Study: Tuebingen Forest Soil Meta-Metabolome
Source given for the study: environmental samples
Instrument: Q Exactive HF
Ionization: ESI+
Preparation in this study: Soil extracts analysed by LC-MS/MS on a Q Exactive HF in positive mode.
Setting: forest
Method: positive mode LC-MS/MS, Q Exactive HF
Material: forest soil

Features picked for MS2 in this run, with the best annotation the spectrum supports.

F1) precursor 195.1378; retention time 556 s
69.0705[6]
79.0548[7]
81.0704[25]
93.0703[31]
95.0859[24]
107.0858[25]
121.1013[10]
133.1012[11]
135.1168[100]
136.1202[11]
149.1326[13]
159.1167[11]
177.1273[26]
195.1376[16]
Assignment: Composition C12H19O2+; not identified further.
Peaks:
- 195.1376 = precursor
- 177.1273 = C12H17O+ (loss of H2O)
- 159.1167 = C12H15+ (loss of 2 H2O)
- 149.1326 = C11H17+ (loss of CH2O2)
- 135.1168 = C10H15+ (loss of C2H4O2)
- 107.0858 = C8H11+ (loss of C4H8O2)
- 95.0859 = C7H11+
- 93.0703 = C7H9+
- 81.0704 = C6H9+
- 79.0548 = C6H7+
- 69.0705 = C5H9+

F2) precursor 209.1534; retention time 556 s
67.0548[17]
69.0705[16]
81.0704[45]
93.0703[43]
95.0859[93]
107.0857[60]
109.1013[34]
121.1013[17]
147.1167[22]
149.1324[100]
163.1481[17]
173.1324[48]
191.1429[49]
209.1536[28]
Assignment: Composition C13H21O2+; not identified further.
Peaks:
- 209.1536 = precursor
- 191.1429 = C13H19O+ (loss of H2O)
- 173.1324 = C13H17+ (loss of 2 H2O)
- 163.1481 = C12H19+ (loss of CH2O2)
- 149.1324 = C11H17+ (loss of C2H4O2)
- 147.1167 = C11H15+ (loss of C2H6O2)
- 109.1013 = C8H13+
- 107.0857 = C8H11+
- 95.0859 = C7H11+
- 93.0703 = C7H9+
- 81.0704 = C6H9+
- 69.0705 = C5H9+
- 67.0548 = C5H7+

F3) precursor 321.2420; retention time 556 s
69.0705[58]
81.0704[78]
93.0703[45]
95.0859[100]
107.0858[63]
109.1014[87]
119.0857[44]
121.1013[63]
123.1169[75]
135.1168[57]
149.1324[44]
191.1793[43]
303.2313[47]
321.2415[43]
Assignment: Composition C20H33O3+; not identified further.
Peaks:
- 321.2415 = precursor
- 303.2313 = C20H31O2+ (loss of H2O)
- 191.1793 = C14H23+
- 149.1324 = C11H17+
- 135.1168 = C10H15+
- 123.1169 = C9H15+
- 119.0857 = C9H11+
- 109.1014 = C8H13+
- 107.0858 = C8H11+
- 95.0859 = C7H11+
- 93.0703 = C7H9+
- 81.0704 = C6H9+
- 69.0705 = C5H9+

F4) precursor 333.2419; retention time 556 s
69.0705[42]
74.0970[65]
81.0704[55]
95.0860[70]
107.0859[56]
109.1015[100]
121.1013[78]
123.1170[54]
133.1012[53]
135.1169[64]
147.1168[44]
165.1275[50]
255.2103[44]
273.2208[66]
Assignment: C21H33O3+; most likely C21H32O3 as [M+H]+. No structure assigned.
Peaks:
- 273.2208 = C19H29O+ (loss of C2H4O2)
- 255.2103 = C19H27+ (loss of C2H6O3)
- 165.1275 = C11H17O+
- 147.1168 = C11H15+
- 135.1169 = C10H15+
- 123.1170 = C9H15+
- 109.1015 = C8H13+
- 107.0859 = C8H11+
- 95.0860 = C7H11+
- 81.0704 = C6H9+
- 69.0705 = C5H9+
Chance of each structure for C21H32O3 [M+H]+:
- COC(=O)C1(C)CCCC2(C)C3CCC(C(C)C)C(=O)C3=CCC12: 7%
- C=CC1(C)CC23CCC4C(C)(C(=O)OC)CCCC4(C)C2CC1O3: 6%
- C=CC1(C)CCC2(CCC3C(C)(C(=O)OC)CCCC3(C)C2=O)C1: 4%
- other: 83%

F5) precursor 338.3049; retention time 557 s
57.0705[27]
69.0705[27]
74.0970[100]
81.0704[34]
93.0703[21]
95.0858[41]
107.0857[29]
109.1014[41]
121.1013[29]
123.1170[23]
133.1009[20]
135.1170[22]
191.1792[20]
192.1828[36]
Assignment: Composition C21H40NO2+; not identified further.
Peaks:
- 191.1792 = C14H23+
- 135.1170 = C10H15+
- 123.1170 = C9H15+
- 109.1014 = C8H13+
- 107.0857 = C8H11+
- 95.0858 = C7H11+
- 93.0703 = C7H9+
- 81.0704 = C6H9+
- 69.0705 = C5H9+
- 57.0705 = C4H9+

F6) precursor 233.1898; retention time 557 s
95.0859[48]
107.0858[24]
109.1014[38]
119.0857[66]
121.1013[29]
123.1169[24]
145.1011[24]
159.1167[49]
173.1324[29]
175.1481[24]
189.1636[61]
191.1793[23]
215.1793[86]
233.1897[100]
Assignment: Composition C16H25O+; not identified further.
Peaks:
- 233.1897 = precursor
- 215.1793 = C16H23+ (loss of H2O)
- 191.1793 = C14H23+ (loss of C2H2O)
- 189.1636 = C14H21+ (loss of C2H4O)
- 175.1481 = C13H19+ (loss of C3H6O)
- 173.1324 = C13H17+ (loss of C3H8O)
- 159.1167 = C12H15+ (loss of C4H10O)
- 145.1011 = C11H13+ (loss of C5H12O)
- 123.1169 = C9H15+
- 119.0857 = C9H11+
- 109.1014 = C8H13+
- 107.0858 = C8H11+
- 95.0859 = C7H11+

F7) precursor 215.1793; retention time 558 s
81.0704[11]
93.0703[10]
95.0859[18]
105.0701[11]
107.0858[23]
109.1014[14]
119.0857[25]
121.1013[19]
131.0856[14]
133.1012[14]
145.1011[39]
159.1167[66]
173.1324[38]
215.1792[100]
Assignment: Composition C16H23+; not identified further.
Peaks:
- 215.1792 = precursor
- 173.1324 = C13H17+ (loss of C3H6)
- 159.1167 = C12H15+ (loss of C4H8)
- 145.1011 = C11H13+ (loss of C5H10)
- 131.0856 = C10H11+ (loss of C6H12)
- 119.0857 = C9H11+ (loss of C7H12)
- 109.1014 = C8H13+
- 107.0858 = C8H11+
- 105.0701 = C8H9+
- 95.0859 = C7H11+
- 93.0703 = C7H9+
- 81.0704 = C6H9+

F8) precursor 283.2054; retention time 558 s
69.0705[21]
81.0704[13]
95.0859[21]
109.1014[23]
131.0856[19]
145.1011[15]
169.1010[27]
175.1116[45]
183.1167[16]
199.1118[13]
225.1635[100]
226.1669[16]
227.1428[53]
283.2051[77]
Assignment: Composition C20H27O+; not identified further.
Peaks:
- 283.2051 = precursor
- 227.1428 = C16H19O+ (loss of C4H8)
- 225.1635 = C17H21+ (loss of C3H6O)
- 199.1118 = C14H15O+ (loss of C6H12)
- 183.1167 = C14H15+
- 175.1116 = C12H15O+
- 169.1010 = C13H13+
- 145.1011 = C11H13+
- 131.0856 = C10H11+
- 109.1014 = C8H13+
- 95.0859 = C7H11+
- 81.0704 = C6H9+
- 69.0705 = C5H9+

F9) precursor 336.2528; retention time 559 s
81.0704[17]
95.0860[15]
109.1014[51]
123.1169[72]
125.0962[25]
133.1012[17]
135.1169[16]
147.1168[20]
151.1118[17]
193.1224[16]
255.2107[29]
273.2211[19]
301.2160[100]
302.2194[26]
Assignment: Level 3: related to the [M+NH4]+ ion of 6-acetyloxy-7-ethenyl-1,4a,7-trimethyl-3,4,4b,5,6,8,10,10a-octahydro-2H-phenanthrene-1-carboxylic acid, C=CC1(C)CC2=CCC3C(C)(C(=O)O)CCCC3(C)C2CC1OC(C)=O, with -C2H2O (-42.0106 Da). Likely C20H30O3, observed as [M+NH4]+. Treat the relationship as a lead only.
Peaks:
- 301.2160 = C20H29O2+ (loss of H2O + NH3)
- 255.2107 = C19H27+ (loss of CH7NO3)
- 193.1224 = C12H17O2+
- 151.1118 = C10H15O+
- 147.1168 = C11H15+
- 135.1169 = C10H15+
- 125.0962 = C8H13O+
- 123.1169 = C9H15+
- 109.1014 = C8H13+
- 95.0860 = C7H11+
- 81.0704 = C6H9+

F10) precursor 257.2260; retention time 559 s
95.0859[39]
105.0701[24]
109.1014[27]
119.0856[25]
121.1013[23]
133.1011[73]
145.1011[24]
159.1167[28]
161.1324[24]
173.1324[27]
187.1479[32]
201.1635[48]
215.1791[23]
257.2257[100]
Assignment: Composition C19H29+; not identified further.
Peaks:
- 257.2257 = precursor
- 215.1791 = C16H23+ (loss of C3H6)
- 201.1635 = C15H21+ (loss of C4H8)
- 187.1479 = C14H19+ (loss of C5H10)
- 173.1324 = C13H17+ (loss of C6H12)
- 161.1324 = C12H17+ (loss of C7H12)
- 159.1167 = C12H15+ (loss of C7H14)
- 145.1011 = C11H13+
- 119.0856 = C9H11+
- 109.1014 = C8H13+
- 105.0701 = C8H9+
- 95.0859 = C7H11+

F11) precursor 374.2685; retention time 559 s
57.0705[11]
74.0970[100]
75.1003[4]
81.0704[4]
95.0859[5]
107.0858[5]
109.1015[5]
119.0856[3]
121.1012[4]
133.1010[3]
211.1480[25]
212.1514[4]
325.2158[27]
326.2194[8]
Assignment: Composition C23H36NO3+; not identified further.
Peaks:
- 325.2158 = C22H29O2+ (loss of CH7NO)
- 211.1480 = C16H19+
- 109.1015 = C8H13+
- 107.0858 = C8H11+
- 95.0859 = C7H11+
- 57.0705 = C4H9+

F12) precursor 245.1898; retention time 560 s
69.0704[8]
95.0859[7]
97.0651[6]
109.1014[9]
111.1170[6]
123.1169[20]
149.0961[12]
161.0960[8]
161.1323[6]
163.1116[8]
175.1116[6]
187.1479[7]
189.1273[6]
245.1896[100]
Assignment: Composition C17H25O+; not identified further.
Peaks:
- 245.1896 = precursor
- 189.1273 = C13H17O+ (loss of C4H8)
- 187.1479 = C14H19+ (loss of C3H6O)
- 175.1116 = C12H15O+ (loss of C5H10)
- 163.1116 = C11H15O+ (loss of C6H10)
- 161.1323 = C12H17+ (loss of C5H8O)
- 161.0960 = C11H13O+ (loss of C6H12)
- 149.0961 = C10H13O+ (loss of C7H12)
- 123.1169 = C9H15+
- 111.1170 = C8H15+
- 109.1014 = C8H13+
- 97.0651 = C6H9O+
- 95.0859 = C7H11+
- 69.0704 = C5H9+

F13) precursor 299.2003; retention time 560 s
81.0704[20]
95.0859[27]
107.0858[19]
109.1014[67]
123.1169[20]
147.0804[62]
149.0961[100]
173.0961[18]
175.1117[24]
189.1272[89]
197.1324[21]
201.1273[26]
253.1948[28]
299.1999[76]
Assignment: Composition C20H27O2+; not identified further. Likely class: Prenol lipids.
Peaks:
- 299.1999 = precursor
- 253.1948 = C19H25+ (loss of CH2O2)
- 201.1273 = C14H17O+ (loss of C6H10O)
- 197.1324 = C15H17+
- 189.1272 = C13H17O+
- 175.1117 = C12H15O+
- 173.0961 = C12H13O+
- 149.0961 = C10H13O+
- 147.0804 = C10H11O+
- 123.1169 = C9H15+
- 109.1014 = C8H13+
- 107.0858 = C8H11+
- 95.0859 = C7H11+
- 81.0704 = C6H9+

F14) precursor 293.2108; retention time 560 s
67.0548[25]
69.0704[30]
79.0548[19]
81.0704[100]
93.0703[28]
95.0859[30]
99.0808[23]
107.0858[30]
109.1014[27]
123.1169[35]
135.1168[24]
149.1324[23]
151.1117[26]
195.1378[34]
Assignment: Composition C18H29O3+; not identified further.
Peaks:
- 195.1378 = C12H19O2+ (loss of C6H10O)
- 151.1117 = C10H15O+
- 149.1324 = C11H17+
- 135.1168 = C10H15+
- 123.1169 = C9H15+
- 109.1014 = C8H13+
- 107.0858 = C8H11+
- 99.0808 = C6H11O+
- 95.0859 = C7H11+
- 93.0703 = C7H9+
- 81.0704 = C6H9+
- 79.0548 = C6H7+
- 69.0704 = C5H9+
- 67.0548 = C5H7+

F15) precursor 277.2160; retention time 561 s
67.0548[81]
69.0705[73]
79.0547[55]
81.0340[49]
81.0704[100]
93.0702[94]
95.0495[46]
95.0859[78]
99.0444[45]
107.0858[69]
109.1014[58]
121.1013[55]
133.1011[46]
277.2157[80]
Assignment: Composition C18H29O2+; not identified further.
Peaks:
- 277.2157 = precursor
- 109.1014 = C8H13+
- 107.0858 = C8H11+
- 99.0444 = C5H7O2+
- 95.0859 = C7H11+
- 95.0495 = C6H7O+
- 93.0702 = C7H9+
- 81.0704 = C6H9+
- 81.0340 = C5H5O+
- 79.0547 = C6H7+
- 69.0705 = C5H9+
- 67.0548 = C5H7+

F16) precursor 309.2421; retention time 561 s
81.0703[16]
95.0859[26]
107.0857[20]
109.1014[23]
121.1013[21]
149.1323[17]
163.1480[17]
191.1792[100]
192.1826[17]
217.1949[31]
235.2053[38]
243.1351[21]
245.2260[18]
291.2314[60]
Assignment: Composition C19H33O3+; not identified further.
Peaks:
- 291.2314 = C19H31O2+ (loss of H2O)
- 245.2260 = C18H29+ (loss of CH2O2 + H2O)
- 235.2053 = C16H27O+ (loss of C3H6O2)
- 217.1949 = C16H25+ (loss of C3H8O3)
- 191.1792 = C14H23+
- 163.1480 = C12H19+
- 149.1323 = C11H17+
- 109.1014 = C8H13+
- 107.0857 = C8H11+
- 95.0859 = C7H11+
- 81.0703 = C6H9+

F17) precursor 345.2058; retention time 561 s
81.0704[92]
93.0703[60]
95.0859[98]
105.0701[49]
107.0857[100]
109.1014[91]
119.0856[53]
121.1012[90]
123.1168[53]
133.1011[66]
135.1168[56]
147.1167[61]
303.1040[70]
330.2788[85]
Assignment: Composition C21H29O4+; not identified further.
Peaks:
- 147.1167 = C11H15+
- 135.1168 = C10H15+
- 123.1168 = C9H15+
- 119.0856 = C9H11+
- 109.1014 = C8H13+
- 107.0857 = C8H11+
- 105.0701 = C8H9+
- 95.0859 = C7H11+
- 93.0703 = C7H9+
- 81.0704 = C6H9+

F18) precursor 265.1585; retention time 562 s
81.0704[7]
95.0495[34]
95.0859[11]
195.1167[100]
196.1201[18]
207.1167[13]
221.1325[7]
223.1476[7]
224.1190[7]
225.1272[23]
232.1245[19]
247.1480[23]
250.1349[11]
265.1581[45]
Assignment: Composition C19H21O+; not identified further.
Peaks:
- 265.1581 = precursor
- 250.1349 = C18H18O+•
- 247.1480 = C19H19+ (loss of H2O)
- 232.1245 = C18H16+•
- 225.1272 = C16H17O+ (loss of C3H4)
- 223.1476 = C17H19+ (loss of C2H2O)
- 221.1325 = C17H17+ (loss of C2H4O)
- 207.1167 = C16H15+ (loss of C3H6O)
- 195.1167 = C15H15+ (loss of C4H6O)
- 95.0859 = C7H11+
- 95.0495 = C6H7O+
- 81.0704 = C6H9+

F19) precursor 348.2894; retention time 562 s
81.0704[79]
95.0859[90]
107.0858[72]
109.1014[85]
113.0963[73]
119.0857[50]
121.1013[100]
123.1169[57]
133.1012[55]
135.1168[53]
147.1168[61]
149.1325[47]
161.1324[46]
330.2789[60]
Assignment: Composition C22H38NO2+; not identified further.
Peaks:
- 330.2789 = C22H36NO+ (loss of H2O)
- 161.1324 = C12H17+
- 149.1325 = C11H17+
- 147.1168 = C11H15+
- 135.1168 = C10H15+
- 123.1169 = C9H15+
- 119.0857 = C9H11+
- 113.0963 = C7H13O+
- 109.1014 = C8H13+
- 107.0858 = C8H11+
- 95.0859 = C7H11+
- 81.0704 = C6H9+

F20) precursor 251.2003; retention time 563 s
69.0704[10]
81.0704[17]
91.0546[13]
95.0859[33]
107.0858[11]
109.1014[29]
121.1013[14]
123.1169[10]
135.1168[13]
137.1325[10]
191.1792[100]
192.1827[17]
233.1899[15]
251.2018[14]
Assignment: C16H27O2+; most likely C16H26O2 as [M+H]+. No structure assigned.
Peaks:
- 251.2018 = precursor
- 233.1899 = C16H25O+ (loss of H2O)
- 191.1792 = C14H23+ (loss of C2H4O2)
- 137.1325 = C10H17+
- 135.1168 = C10H15+
- 123.1169 = C9H15+
- 109.1014 = C8H13+
- 107.0858 = C8H11+
- 95.0859 = C7H11+
- 91.0546 = C7H7+
- 81.0704 = C6H9+
- 69.0704 = C5H9+
Chance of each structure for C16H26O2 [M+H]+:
- Sclareolide, CC1(C)CCCC2(C)C1CCC1(C)OC(=O)CC12: 38%
- CC1CCC2C(C)(C)CCCC23CC(=O)OC13C: 4%
- CC1CC2C(C)(C)CCCC2(C)C2CC(=O)OC12: 4%
- CC1CCCC2(C)C1CCC(C)C21CCC(=O)O1: 3%
- other: 51%

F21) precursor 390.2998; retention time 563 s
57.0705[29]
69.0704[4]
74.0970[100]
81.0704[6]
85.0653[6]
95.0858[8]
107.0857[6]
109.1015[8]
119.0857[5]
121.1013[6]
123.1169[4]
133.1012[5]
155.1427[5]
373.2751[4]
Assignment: Composition C24H40NO3+; not identified further.
Peaks:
- 373.2751 = C24H37O3+ (loss of NH3)
- 155.1427 = C10H19O+
- 123.1169 = C9H15+
- 119.0857 = C9H11+
- 109.1015 = C8H13+
- 107.0857 = C8H11+
- 95.0858 = C7H11+
- 85.0653 = C5H9O+
- 81.0704 = C6H9+
- 69.0704 = C5H9+
- 57.0705 = C4H9+

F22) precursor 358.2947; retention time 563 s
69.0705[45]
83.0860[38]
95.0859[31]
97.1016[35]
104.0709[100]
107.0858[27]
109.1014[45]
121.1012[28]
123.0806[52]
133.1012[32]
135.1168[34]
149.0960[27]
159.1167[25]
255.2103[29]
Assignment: Composition C20H40NO4+; not identified further. Another ion of the same compound would help confirm this.
Peaks:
- 255.2103 = C19H27+
- 159.1167 = C12H15+
- 149.0960 = C10H13O+
- 135.1168 = C10H15+
- 123.0806 = C8H11O+
- 109.1014 = C8H13+
- 107.0858 = C8H11+
- 104.0709 = C4H10NO2+
- 97.1016 = C7H13+
- 95.0859 = C7H11+
- 83.0860 = C6H11+
- 69.0705 = C5H9+

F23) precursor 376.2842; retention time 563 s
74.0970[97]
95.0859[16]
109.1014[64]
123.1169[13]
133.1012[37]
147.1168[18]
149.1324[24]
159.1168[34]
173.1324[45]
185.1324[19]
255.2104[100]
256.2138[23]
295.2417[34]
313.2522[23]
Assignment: Composition C23H38NO3+; not identified further.
Peaks:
- 313.2522 = C22H33O+ (loss of CH5NO2)
- 295.2417 = C22H31+ (loss of CH7NO3)
- 255.2104 = C19H27+
- 185.1324 = C14H17+
- 173.1324 = C13H17+
- 159.1168 = C12H15+
- 149.1324 = C11H17+
- 147.1168 = C11H15+
- 123.1169 = C9H15+
- 109.1014 = C8H13+
- 95.0859 = C7H11+

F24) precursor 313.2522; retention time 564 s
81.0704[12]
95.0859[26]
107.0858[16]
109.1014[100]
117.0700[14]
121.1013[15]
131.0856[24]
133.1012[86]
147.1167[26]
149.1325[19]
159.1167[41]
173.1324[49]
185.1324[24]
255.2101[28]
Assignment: Composition C22H33O+; not identified further. May be an in-source fragment of F23.
Peaks:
- 255.2101 = C19H27+ (loss of C3H6O)
- 185.1324 = C14H17+
- 173.1324 = C13H17+
- 159.1167 = C12H15+
- 149.1325 = C11H17+
- 147.1167 = C11H15+
- 131.0856 = C10H11+
- 117.0700 = C9H9+
- 109.1014 = C8H13+
- 107.0858 = C8H11+
- 95.0859 = C7H11+
- 81.0704 = C6H9+

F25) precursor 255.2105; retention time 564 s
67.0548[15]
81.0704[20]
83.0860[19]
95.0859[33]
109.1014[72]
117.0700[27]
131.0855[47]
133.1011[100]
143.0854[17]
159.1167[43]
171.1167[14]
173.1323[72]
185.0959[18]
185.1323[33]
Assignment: Composition C19H27+; not identified further.
Peaks:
- 185.1323 = C14H17+ (loss of C5H10)
- 173.1323 = C13H17+ (loss of C6H10)
- 171.1167 = C13H15+ (loss of C6H12)
- 159.1167 = C12H15+ (loss of C7H12)
- 143.0854 = C11H11+
- 131.0855 = C10H11+
- 117.0700 = C9H9+
- 109.1014 = C8H13+
- 95.0859 = C7H11+
- 83.0860 = C6H11+
- 81.0704 = C6H9+
- 67.0548 = C5H7+

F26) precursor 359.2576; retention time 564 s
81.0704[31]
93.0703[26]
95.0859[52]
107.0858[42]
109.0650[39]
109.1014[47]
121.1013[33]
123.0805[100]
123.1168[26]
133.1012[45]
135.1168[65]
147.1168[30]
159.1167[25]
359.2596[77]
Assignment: Composition C23H35O3+; not identified further.
Peaks:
- 359.2596 = precursor
- 159.1167 = C12H15+
- 147.1168 = C11H15+
- 135.1168 = C10H15+
- 123.1168 = C9H15+
- 123.0805 = C8H11O+
- 109.1014 = C8H13+
- 109.0650 = C7H9O+
- 107.0858 = C8H11+
- 95.0859 = C7H11+
- 93.0703 = C7H9+
- 81.0704 = C6H9+

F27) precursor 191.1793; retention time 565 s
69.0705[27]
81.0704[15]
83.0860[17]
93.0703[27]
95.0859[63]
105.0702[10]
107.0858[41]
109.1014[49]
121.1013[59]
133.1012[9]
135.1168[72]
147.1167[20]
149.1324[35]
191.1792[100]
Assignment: Composition C14H23+; not identified further.
Peaks:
- 191.1792 = precursor
- 149.1324 = C11H17+ (loss of C3H6)
- 147.1167 = C11H15+ (loss of C3H8)
- 135.1168 = C10H15+ (loss of C4H8)
- 109.1014 = C8H13+ (loss of C6H10)
- 107.0858 = C8H11+ (loss of C6H12)
- 105.0702 = C8H9+ (loss of C6H14)
- 95.0859 = C7H11+ (loss of C7H12)
- 93.0703 = C7H9+ (loss of C7H14)
- 83.0860 = C6H11+
- 81.0704 = C6H9+
- 69.0705 = C5H9+

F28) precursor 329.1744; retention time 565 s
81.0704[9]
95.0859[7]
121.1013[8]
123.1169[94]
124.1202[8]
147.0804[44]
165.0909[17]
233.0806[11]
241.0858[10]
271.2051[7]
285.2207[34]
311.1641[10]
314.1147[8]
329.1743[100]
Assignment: Composition C20H25O4+; not identified further.
Peaks:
- 329.1743 = precursor
- 311.1641 = C20H23O3+ (loss of H2O)
- 241.0858 = C15H13O3+ (loss of C5H12O)
- 233.0806 = C13H13O4+ (loss of C7H12)
- 165.0909 = C10H13O2+
- 147.0804 = C10H11O+
- 123.1169 = C9H15+
- 95.0859 = C7H11+
- 81.0704 = C6H9+

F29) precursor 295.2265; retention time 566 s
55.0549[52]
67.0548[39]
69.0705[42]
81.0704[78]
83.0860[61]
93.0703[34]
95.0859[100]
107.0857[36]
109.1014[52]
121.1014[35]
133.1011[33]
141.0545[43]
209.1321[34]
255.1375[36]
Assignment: Composition C18H31O3+; not identified further.
Peaks:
- 141.0545 = C7H9O3+
- 109.1014 = C8H13+
- 107.0857 = C8H11+
- 95.0859 = C7H11+
- 93.0703 = C7H9+
- 83.0860 = C6H11+
- 81.0704 = C6H9+
- 69.0705 = C5H9+
- 67.0548 = C5H7+
- 55.0549 = C4H7+

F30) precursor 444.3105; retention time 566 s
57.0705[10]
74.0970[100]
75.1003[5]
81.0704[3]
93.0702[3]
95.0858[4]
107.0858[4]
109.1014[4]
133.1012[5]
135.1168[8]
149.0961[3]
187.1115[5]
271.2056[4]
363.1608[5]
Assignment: Composition C27H42NO4+; not identified further.
Peaks:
- 187.1115 = C13H15O+
- 135.1168 = C10H15+
- 109.1014 = C8H13+
- 57.0705 = C4H9+
